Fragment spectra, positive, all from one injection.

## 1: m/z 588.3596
(52.958, 4)
(70.044, 4)
(72.978, 3)
(87.044, 6) = C4H7O2+
(89.059, 8) = C4H9O2+
(101.059, 42) = C5H9O2+
(106.846, 3)
(117.054, 100) = C5H9O3+
(117.981, 3)
(129.054, 4)
(131.069, 6) = C6H11O3+
(148.022, 4)
(161.079, 13)
(279.171, 4)
(368.718, 4)
(388.203, 4)
(517.287, 4)
ID: Ion C26H54NO13+, likely [M+NH4]+ of C26H50O13; structure open. tR 347 s.
Structure candidates for C26H50O13 [M+NH4]+, most likely first: 21% COC(=O)CCOCCOCCOCCOCCOCCOCCOCCOCCOCC(=O)OC(C)(C)C | 8% COC(=O)COCCOCCOCCOCCOCCOCCOCCOCCOCCOC1CCCCO1 | 5% COC(=O)COCCOCCOCCOCCOCCOCCOCCOCCOCCC(=O)OC(C)(C)C | 4% CCOC(=O)CCOCCOCCOCCOCCOCCOCCOCCOCCOCCC(=O)OCC | 3% C=CCOCCOCCOCCOCCOCCOCCOCCOCCOCCOCCOCC(=O)OC | 59% other

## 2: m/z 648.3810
(59.049, 10) = C3H7O+
(73.064, 3)
(87.043, 3)
(89.059, 9) = C4H9O2+
(101.059, 44) = C5H9O2+
(103.038, 5) = C4H7O3+
(113.059, 16) = C6H9O2+
(117.054, 100) = C5H9O3+
(129.090, 3)
(131.069, 4)
(133.085, 12) = C6H13O3+
(145.085, 10) = C7H13O3+
(161.080, 10) = C7H13O4+
(263.174, 3)
(352.233, 5)
ID: Ion C28H58NO15+, likely [M+NH4]+ of C28H54O15; structure open. Likely class: Carboxylic acids and derivatives. tR 360 s.
Structure candidates for C28H54O15 [M+NH4]+, most likely first: 11% CCOC(=O)CCOCCOCCOCCOCCOCCOCCOCCOCCOCCOCCOCC(=O)OC | 7% COC(=O)CCOCCOCCOCCOCCOCCOCCOCCOCCOCCOCCOCCC(=O)OC | 6% COC(=O)COCCOCCOCCOCCOCCOCCOCCOCCOCCOCCOCCOCC1CO1 (in silico) | 4% CCOC(=O)CCOCCOCCOCCOCCOCCOCCOCCOCCOCCOCCOCCC(=O)O | 72% other

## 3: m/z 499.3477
(57.033, 36) = C3H5O+
(59.049, 56) = C3H7O+
(69.070, 5) = C5H9+
(73.028, 24) = C3H5O2+
(73.064, 7) = C4H9O+
(75.044, 64) = C3H7O2+
(85.064, 4) = C5H9O+
(91.038, 13) = C3H7O3+
(97.064, 20) = C6H9O+
(99.080, 21) = C6H11O+
(113.059, 28) = C6H9O2+
(115.075, 92) = C6H11O2+
(117.090, 49) = C6H13O2+
(131.069, 11) = C6H11O3+
(133.085, 100) = C6H13O3+
(173.116, 54) = C9H17O3+
(175.132, 6) = C9H19O3+
(191.127, 24) = C9H19O4+
(249.169, 6) = C12H25O5+
ID: Ion formula C24H51O10+; adduct and structure open. tR 354 s.

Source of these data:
Source given for the study: environmental samples
Mass spectrometer: LTQ Orbitrap Elite
Latitude and longitude as deposited: 32.55 N, 117.08 W
Extract: PPL solid-phase extraction
Site: Tijuana River
Material: seawater or river water
Setting: river water (Tijuana River)
Method: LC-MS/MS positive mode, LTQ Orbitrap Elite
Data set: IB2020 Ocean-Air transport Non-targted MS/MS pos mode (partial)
